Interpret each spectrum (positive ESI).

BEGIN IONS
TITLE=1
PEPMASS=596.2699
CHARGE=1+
525.2117 999 C29H33O9+ (H9NO3 lost)
137.0597 571 C8H9O2+
497.2164 568 C28H33O8+ (CH9NO4 lost)
543.2211 499
561.2324 439 C29H37O11+ (H2O + NH3 lost)
81.0705 423 C6H9+
507.2007 273 C29H31O8+ (H11NO4 lost)
451.2121 270 C27H31O6+ (C2H11NO6 lost)
479.2068 265 C28H31O7+ (CH11NO5 lost)
97.0654 247 C6H9O+
499.2325 222 C28H35O8+ (CH7NO4 lost)
143.0856 221 C11H11+
489.1912 219
109.0652 214 C7H9O+
469.2271 203
159.0804 156 C11H11O+
461.1956 153 C28H29O6+ (CH13NO6 lost)
481.2225 151 C28H33O7+ (CH9NO5 lost)
227.1066 145 C15H15O2+
185.0960 131 C13H13O+
201.1275 128 C14H17O+
187.1115 126 C13H15O+
157.1010 125 C12H13+
199.1120 124 C14H15O+
526.2153 124
131.0857 121 C10H11+
433.2007 121 C27H29O5+ (C2H13NO7 lost)
421.2031 113
END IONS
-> C29H42NO12+; most likely C29H38O12 as [M+NH4]+. No structure assigned. CE 27.5.

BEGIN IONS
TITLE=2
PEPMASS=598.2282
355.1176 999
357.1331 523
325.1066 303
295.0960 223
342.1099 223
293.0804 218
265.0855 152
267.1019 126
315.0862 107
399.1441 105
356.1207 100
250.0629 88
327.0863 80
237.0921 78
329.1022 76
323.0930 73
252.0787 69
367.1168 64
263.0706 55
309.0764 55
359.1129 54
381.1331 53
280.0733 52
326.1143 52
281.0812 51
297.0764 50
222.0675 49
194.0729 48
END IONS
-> Not annotated. CE 27.5.

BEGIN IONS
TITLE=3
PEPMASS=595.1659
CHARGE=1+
287.0551 999 C15H11O6+
303.0498 832 C15H11O7+
85.0291 695 C4H5O2+
71.0500 519 C4H7O+
317.0656 352 C16H13O7+
449.1085 327 C21H21O11+ (C6H10O4 lost)
345.0606 201 C17H13O8+
315.0498 181 C16H11O7+
129.0547 173 C6H9O3+
69.0343 168 C4H5O+
413.0862 165 C21H17O9+ (C6H14O6 lost)
57.0344 137 C3H5O+
97.0290 135 C5H5O2+
73.0291 134 C3H5O2+
369.0603 118 C19H13O8+
75.0447 109 C3H7O2+
153.0181 107 C7H5O4+
431.0973 105 C21H19O10+ (C6H12O5 lost)
137.0237 85 C7H5O3+
302.0419 81
83.0498 79 C5H7O+
127.0393 76 C6H7O3+
111.0443 69 C6H7O2+
115.0394 66 C5H7O3+
299.0548 66 C16H11O6+
121.0288 65 C7H5O2+
181.0498 65 C9H9O4+
288.0590 61
END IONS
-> Composition C27H31O15+; not identified further. Likely class: Flavonoids. CE 27.5.

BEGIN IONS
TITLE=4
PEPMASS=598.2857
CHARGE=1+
201.0911 999 C13H13O2+
233.1173 966 C14H17O3+
181.0859 956 C10H13O3+
167.0704 726 C9H11O3+
247.1329 659 C15H19O3+
216.1145 419 C14H16O2+•
251.1278 374 C14H19O4+
173.0961 369 C12H13O+
195.1017 318 C11H15O3+
401.1961 257 C23H29O6+ (C6H15NO6 lost)
169.0860 212 C9H13O3+
166.0624 208 C9H10O3+•
183.0654 173 C9H11O4+
95.0497 167 C6H7O+
154.0625 142 C8H10O3+•
265.1434 121 C15H21O4+
138.0679 107 C8H10O2+•
197.0807 107 C10H13O4+
123.0442 101 C7H7O2+
158.0726 101 C11H10O+•
232.1089 95
202.0975 91
145.1007 90 C11H13+
155.0705 83 C8H11O3+
209.1173 68 C12H17O3+
180.0786 59
217.0863 51 C13H13O3+
141.0546 50 C7H9O3+
END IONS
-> C29H44NO12+; most likely C29H40O12 as [M+NH4]+. No structure assigned. Likely class: Lignan glycosides. CE 27.5.

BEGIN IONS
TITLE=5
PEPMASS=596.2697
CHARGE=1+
249.1121 999 C14H17O4+
221.1172 539 C13H17O3+
189.0910 518 C12H13O2+
417.1905 389 C23H29O7+ (C6H13NO5 lost)
161.0962 167 C11H13O+
217.0859 133 C13H13O3+
174.0675 116 C11H10O2+•
157.0650 95 C11H9O+
129.0702 92 C10H9+
181.0496 59 C9H9O4+
250.1161 48
143.0853 42 C11H11+
END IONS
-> C29H42NO12+; most likely C29H38O12 as [M+NH4]+. No structure assigned. CE 27.5.

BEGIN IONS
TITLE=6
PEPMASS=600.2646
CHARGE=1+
249.1120 999 C14H17O4+
107.0495 159 C7H7O+
159.0804 103 C11H11O+
187.0754 69 C12H11O2+
108.0528 54
204.0781 52
131.0856 51 C10H11+
250.1153 46
129.0701 43 C10H9+
END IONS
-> C28H42NO13+; most likely C28H38O13 as [M+NH4]+. No structure assigned. Likely class: Lignan glycosides. CE 27.5.
Possible structures for C28H38O13 [M+NH4]+ (probability): Lyoniresinol 9'-glucoside, COc1cc(C2c3c(cc(OC)c(O)c3OC)CC(CO)C2COC2OC(CO)C(O)C(O)C2O)cc(OC)c1O, p=0.26; Lyoniresinol 9-glucoside, COc1cc(C2c3c(cc(OC)c(O)c3OC)CC(COC3OC(CO)C(O)C(O)C3O)C2CO)cc(OC)c1O, p=0.07; not listed, p=0.67

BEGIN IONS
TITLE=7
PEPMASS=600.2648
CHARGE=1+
403.1751 999 C22H27O7+ (C6H15NO6 lost)
345.1329 338 C19H21O6+
281.0805 208 C17H13O4+
385.1648 158
313.1071 150 C18H17O5+
317.1027 129 C17H17O6+
253.0861 121 C16H13O3+
167.0705 82 C9H11O3+
404.1775 79
59.0500 73 C3H7O+
371.1487 61
85.0291 58 C4H5O2+
282.0883 53
238.0629 48
225.0912 45 C15H13O2+
331.1173 42 C18H19O6+
339.1236 41
219.1017 40 C13H15O3+
314.1129 40
END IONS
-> C28H42NO13+; most likely C28H38O13 as [M+NH4]+. No structure assigned. CE 27.5.

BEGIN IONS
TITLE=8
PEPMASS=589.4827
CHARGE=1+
313.2735 999 C19H37O3+
259.2057 816 C18H27O+
333.2423 454 C21H33O3+
105.0703 437 C8H9+
91.0548 427 C7H7+
119.0858 410 C9H11+
147.1169 405 C11H15+
81.0706 400 C6H9+
57.0708 395 C4H9+
95.0860 390 C7H11+
241.1951 383 C18H25+
133.1013 374 C10H13+
67.0551 347 C5H7+
161.1325 345 C12H17+
93.0704 331 C7H9+
79.0549 291 C6H7+
71.0863 275 C5H11+
107.0859 202 C8H11+
131.0857 192 C10H11+
145.1012 181 C11H13+
55.0551 160 C4H7+
109.1015 158 C8H13+
85.1018 154 C6H13+
121.1014 154 C9H13+
159.1169 154 C12H15+
83.0861 152 C6H11+
69.0707 148 C5H9+
175.1483 142 C13H19+
END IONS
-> C37H65O5+; most likely C37H64O5 as [M+H]+. No structure assigned. Likely class: Glycerolipids. CE 27.5.

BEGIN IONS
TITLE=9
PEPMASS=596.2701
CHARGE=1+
525.2119 999 C29H33O9+ (H9NO3 lost)
137.0597 644 C8H9O2+
561.2325 578 C29H37O11+ (H2O + NH3 lost)
453.1904 436 C26H29O7+ (C3H13NO5 lost)
81.0705 423 C6H9+
173.0961 382 C12H13O+
543.2223 373 C29H35O10+ (2 H2O + NH3 lost)
187.1117 333 C13H15O+
435.1778 300
467.2067 238 C27H31O7+ (C2H11NO5 lost)
407.1850 222
233.1169 204 C14H17O3+
421.2011 204 C26H29O5+ (C3H13NO7 lost)
109.0651 189 C7H9O+
495.2002 147
507.2000 141
159.0804 136 C11H11O+
526.2148 125
471.2029 116 C26H31O8+ (C3H11NO4 lost)
431.1845 115
145.0648 107 C10H9O+
477.1902 101 C28H29O7+ (CH13NO5 lost)
185.0964 99 C13H13O+
133.0650 92 C9H9O+
145.1011 92 C11H13+
513.2114 91 C28H33O9+ (CH9NO3 lost)
129.0699 87 C10H9+
199.1116 87 C14H15O+
END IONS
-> C29H42NO12+; most likely C29H38O12 as [M+NH4]+. No structure assigned. CE 27.5.

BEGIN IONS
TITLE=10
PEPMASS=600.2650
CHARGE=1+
249.1121 999 C14H17O4+
159.0805 103 C11H11O+
187.0754 85 C12H11O2+
131.0856 58 C10H11+
129.0701 47 C10H9+
250.1155 47
204.0780 41
END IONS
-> C28H42NO13+; most likely C28H38O13 as [M+NH4]+. No structure assigned. Likely class: Lignan glycosides. CE 27.5.
Possible structures for C28H38O13 [M+NH4]+ (probability): Lyoniresinol 9'-glucoside, COc1cc(C2c3c(cc(OC)c(O)c3OC)CC(CO)C2COC2OC(CO)C(O)C(O)C2O)cc(OC)c1O, p=0.26; Lyoniresinol 9-glucoside, COc1cc(C2c3c(cc(OC)c(O)c3OC)CC(COC3OC(CO)C(O)C(O)C3O)C2CO)cc(OC)c1O, p=0.07; not listed, p=0.67

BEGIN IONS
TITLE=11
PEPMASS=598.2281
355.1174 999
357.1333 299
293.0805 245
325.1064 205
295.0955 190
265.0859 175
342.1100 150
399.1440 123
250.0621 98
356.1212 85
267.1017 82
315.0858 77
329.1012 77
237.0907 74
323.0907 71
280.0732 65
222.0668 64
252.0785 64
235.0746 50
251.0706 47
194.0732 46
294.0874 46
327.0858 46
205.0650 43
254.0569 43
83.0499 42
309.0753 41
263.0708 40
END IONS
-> Unassigned. CE 27.5.

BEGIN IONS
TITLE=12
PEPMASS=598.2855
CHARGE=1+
545.2382 999 C29H37O10+ (2 H2O + NH3 lost)
563.2485 563 C29H39O11+ (H2O + NH3 lost)
527.2266 349
69.0343 236 C4H5O+
139.0754 219 C8H11O2+
195.1015 161 C11H15O3+
509.2165 123 C29H33O8+ (H11NO4 lost)
546.2424 117
187.1117 81 C13H15O+
135.0804 77 C9H11O+
489.2104 76
159.0805 75 C11H11O+
149.0959 74 C10H13O+
499.2353 65
173.0960 63 C12H13O+
143.0860 62 C11H11+
121.0648 60 C8H9O+
564.2530 57
105.0705 50 C8H9+
147.0807 50 C10H11O+
497.2223 50
483.2382 49 C28H35O7+ (CH9NO5 lost)
145.1013 46 C11H13+
95.0498 44 C6H7O+
131.0859 43 C10H11+
109.0653 42 C7H9O+
161.0965 42 C11H13O+
185.0962 41 C13H13O+
END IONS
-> C29H44NO12+; most likely C29H40O12 as [M+NH4]+. No structure assigned. CE 27.5.

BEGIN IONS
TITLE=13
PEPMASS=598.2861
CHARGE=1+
545.2379 999 C29H37O10+ (2 H2O + NH3 lost)
563.2485 955 C29H39O11+ (H2O + NH3 lost)
527.2275 487 C29H35O9+ (H9NO3 lost)
139.0753 373 C8H11O2+
69.0343 364 C4H5O+
509.2166 178 C29H33O8+ (H11NO4 lost)
187.1120 164 C13H15O+
173.0958 153 C12H13O+
499.2316 145
233.1163 114
517.2425 96 C28H37O9+ (CH7NO3 lost)
195.1018 95 C11H15O3+
409.2011 92
546.2440 88
564.2513 88
137.0596 86 C8H9O2+
143.0857 86 C11H11+
109.0652 82 C7H9O+
469.2214 79 C27H33O7+ (C2H11NO5 lost)
135.0806 78 C9H11O+
175.1128 75 C12H15O+
159.0803 74 C11H11O+
81.0706 73 C6H9+
105.0704 73 C8H9+
481.2211 73
145.0652 71 C10H9O+
147.0806 69 C10H11O+
149.0963 68 C10H13O+
END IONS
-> C29H44NO12+; most likely C29H40O12 as [M+NH4]+. No structure assigned. CE 27.5.

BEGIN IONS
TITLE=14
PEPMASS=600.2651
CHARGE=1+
403.1750 999 C22H27O7+ (C6H15NO6 lost)
345.1332 372 C19H21O6+
281.0808 186 C17H13O4+
313.1071 149 C18H17O5+
317.1018 127 C17H17O6+
253.0860 124 C16H13O3+
85.0290 114 C4H5O2+
404.1787 101
282.0880 68
371.1490 62
59.0500 61 C3H7O+
385.1658 53
69.0343 49 C4H5O+
238.0624 49
330.1100 47
339.1219 44
314.1130 41
END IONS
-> C28H42NO13+; most likely C28H38O13 as [M+NH4]+. No structure assigned. CE 27.5.

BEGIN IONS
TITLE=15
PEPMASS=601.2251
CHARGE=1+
601.2256 999 C29H38NaO12+ (precursor)
291.1202 120 C14H20NaO5+
313.1406 25 C17H22NaO4+
69.0540 24
435.1634 20 C20H28NaO9+ (C9H10O3 lost)
509.2149 20 C27H34NaO8+ (C2H4O4 lost)
363.1051 19 C16H20NaO8+
254.1643 15 C16H23NaO+•
583.2167 12 C29H36NaO11+ (H2O lost)
381.1161 11 C16H22NaO9+
319.1165 10 C15H20NaO6+
539.2274 10 C28H36NaO9+ (CH2O3 lost)
573.2322 10 C28H38NaO11+ (CO lost)
203.1048 8 C11H16NaO2+
96.9902 7 C2H2NaO3+
187.1101 7 C11H16NaO+
273.1107 7 C14H18NaO4+
308.1245 7
127.0007 6 C3H4NaO4+
199.1104 6 C12H16NaO+
229.1202 6 C13H18NaO2+
253.1560 6 C16H22NaO+
343.1528 6 C18H24NaO5+
363.1764 6
436.1708 6
69.0508 5
292.1253 5
361.1638 5 C18H26NaO6+
END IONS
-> C29H38NaO12+; most likely C29H38O12 as [M+Na]+. No structure assigned. CE 27.5.

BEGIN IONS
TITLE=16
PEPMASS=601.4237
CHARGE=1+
221.1537 999 C14H21O2+
165.0913 486 C10H13O2+
119.0859 385 C9H11+
105.0703 368 C8H9+
93.0705 333 C7H9+
601.4228 295 C40H57O4+ (precursor)
145.1015 276 C11H13+
147.0806 220 C10H11O+
81.0706 215 C6H9+
91.0548 207 C7H7+
107.0860 201 C8H11+
121.1015 199 C9H13+
95.0862 194 C7H11+
133.1015 194 C10H13+
157.1016 191 C12H13+
203.1431 185 C14H19O+
159.1171 180 C12H15+
143.0858 170 C11H11+
131.0859 158 C10H11+
79.0549 145 C6H7+
137.0961 140 C9H13O+
123.0807 139 C8H11O+
222.1575 134
67.0551 132 C5H7+
135.0805 127 C9H11O+
109.0652 117 C7H9O+
57.0708 114 C4H9+
109.1018 105 C8H13+
END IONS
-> Composition C40H57O4+; not identified further. Likely class: Prenol lipids. CE 27.5.

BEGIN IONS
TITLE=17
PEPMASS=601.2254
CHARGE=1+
601.2249 999 C29H38NaO12+ (precursor)
527.2253 89 C27H36NaO9+ (C2H2O3 lost)
555.2194 57 C28H36NaO10+ (CH2O2 lost)
247.0941 29 C12H16NaO4+
539.2244 25 C28H36NaO9+ (CH2O3 lost)
509.2162 24
511.1881 16
481.2187 14
583.2154 11 C29H36NaO11+ (H2O lost)
193.0851 10
528.2304 10
537.2088 10 C28H34NaO9+ (CH2O2 + H2O lost)
177.0531 8 C8H10NaO3+
557.2351 8 C28H38NaO10+ (CO2 lost)
261.1103 6 C13H18NaO4+
343.1526 6 C18H24NaO5+
463.2095 6 C26H32NaO6+ (C3H6O6 lost)
521.2164 6 C28H34NaO8+ (CH4O4 lost)
150.0660 5
151.0371 5 C6H8NaO3+
248.1008 5
315.1578 5 C17H24NaO4+
493.1801 5
556.2224 5
END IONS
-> C29H38NaO12+; most likely C29H38O12 as [M+Na]+. No structure assigned. CE 27.5.

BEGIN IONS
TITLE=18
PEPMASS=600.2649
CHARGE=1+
249.1122 999 C14H17O4+
159.0806 97 C11H11O+
187.0753 69 C12H11O2+
129.0700 57 C10H9+
131.0858 55 C10H11+
250.1160 40
END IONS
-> C28H42NO13+; most likely C28H38O13 as [M+NH4]+. No structure assigned. Likely class: Lignan glycosides. CE 27.5.
Possible structures for C28H38O13 [M+NH4]+ (probability): Lyoniresinol 9'-glucoside, COc1cc(C2c3c(cc(OC)c(O)c3OC)CC(CO)C2COC2OC(CO)C(O)C(O)C2O)cc(OC)c1O, p=0.26; Lyoniresinol 9-glucoside, COc1cc(C2c3c(cc(OC)c(O)c3OC)CC(COC3OC(CO)C(O)C(O)C3O)C2CO)cc(OC)c1O, p=0.07; not listed, p=0.67

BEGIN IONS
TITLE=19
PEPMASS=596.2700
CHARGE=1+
525.2117 999 C29H33O9+ (H9NO3 lost)
479.2068 737 C28H31O7+ (CH11NO5 lost)
481.2220 688 C28H33O7+ (CH9NO5 lost)
543.2222 331 C29H35O10+ (2 H2O + NH3 lost)
507.2013 297 C29H31O8+ (H11NO4 lost)
185.0962 267 C13H13O+
199.1116 217 C14H15O+
59.0500 160 C3H7O+
157.1012 160 C12H13+
143.0858 144 C11H11+
461.1978 143 C28H29O6+ (CH13NO6 lost)
189.0909 135 C12H13O2+
161.0961 133 C11H13O+
497.2179 133 C28H33O8+ (CH9NO4 lost)
463.2107 132
227.1065 131 C15H15O2+
435.2190 118
499.2349 117 C28H35O8+ (CH7NO4 lost)
439.1722 113
129.0702 112 C10H9+
81.0706 110 C6H9+
451.1668 102
480.2097 102
515.2281 102 C28H35O9+ (CH7NO3 lost)
526.2159 101
183.1171 100 C14H15+
159.0809 99 C11H11O+
333.1321 98
END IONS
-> C29H42NO12+; most likely C29H38O12 as [M+NH4]+. No structure assigned. CE 27.5.

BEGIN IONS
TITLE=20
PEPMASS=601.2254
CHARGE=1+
601.2250 999 C29H38NaO12+ (precursor)
539.2249 38 C28H36NaO9+ (CH2O3 lost)
583.2145 37 C29H36NaO11+ (H2O lost)
555.2208 14 C28H36NaO10+ (CH2O2 lost)
521.2182 12
247.0944 10 C12H16NaO4+
481.2207 8 C26H34NaO7+ (C3H4O5 lost)
493.2177 8
511.2286 8
557.2343 8
273.1102 7 C14H18NaO4+
509.2145 7 C27H34NaO8+ (C2H4O4 lost)
573.2278 7
584.2139 7
548.2502 6
565.1996 6
177.0543 5 C10H9O3+
537.2076 5
END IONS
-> C29H38NaO12+; most likely C29H38O12 as [M+Na]+. No structure assigned. CE 27.5.

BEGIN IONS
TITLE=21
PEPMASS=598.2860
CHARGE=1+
545.2385 999 C29H37O10+ (2 H2O + NH3 lost)
527.2282 544 C29H35O9+ (H9NO3 lost)
69.0343 499 C4H5O+
139.0755 459 C8H11O2+
221.1169 266 C13H17O3+
499.2328 233 C28H35O8+ (CH9NO4 lost)
487.2333 201 C27H35O8+ (C2H9NO4 lost)
203.1068 190 C13H15O2+
517.2430 190 C28H37O9+ (CH7NO3 lost)
135.0805 180 C9H11O+
469.2230 177 C27H33O7+ (C2H11NO5 lost)
123.0807 137 C8H11O+
149.0966 133 C10H13O+
483.2384 132 C28H35O7+ (CH9NO5 lost)
81.0706 130 C6H9+
563.2480 130 C29H39O11+ (H2O + NH3 lost)
195.1015 119 C11H15O3+
137.0598 107 C8H9O2+
133.0651 101 C9H9O+
147.0804 101 C10H11O+
546.2417 98
181.0860 97 C10H13O3+
105.0701 91 C8H9+
107.0861 85 C8H11+
175.1121 85 C12H15O+
269.1511 79
161.0966 76 C11H13O+
501.2459 75
END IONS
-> C29H44NO12+; most likely C29H40O12 as [M+NH4]+. No structure assigned. CE 27.5.

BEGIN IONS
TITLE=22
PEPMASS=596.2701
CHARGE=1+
525.2120 999 C29H33O9+ (H9NO3 lost)
543.2224 408 C29H35O10+ (2 H2O + NH3 lost)
481.2228 237 C28H33O7+ (CH9NO5 lost)
288.0584 230
287.0552 229 C15H11O6+
483.2017 202 C27H31O8+ (C2H11NO4 lost)
69.0343 156 C4H5O+
499.2328 155 C28H35O8+ (CH7NO4 lost)
526.2158 121
561.2344 116 C29H37O11+ (H2O + NH3 lost)
453.2264 88
137.0598 84 C8H9O2+
201.1273 84 C14H17O+
109.0653 72 C7H9O+
507.2016 71 C29H31O8+ (H11NO4 lost)
497.2158 67
183.1168 66 C14H15+
185.0958 61 C13H13O+
515.2287 60 C28H35O9+ (CH7NO3 lost)
105.0705 59 C8H9+
173.0961 59 C12H13O+
471.1953 59
91.0548 58 C7H7+
123.0808 58 C8H11O+
139.0756 54 C8H11O2+
189.0914 54 C12H13O2+
131.0857 53 C10H11+
143.0860 53 C11H11+
END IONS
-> C29H42NO12+; most likely C29H38O12 as [M+NH4]+. No structure assigned. CE 27.5.

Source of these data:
Source given for the study: Schisandra chinensis
Instrument: Q Exactive
Data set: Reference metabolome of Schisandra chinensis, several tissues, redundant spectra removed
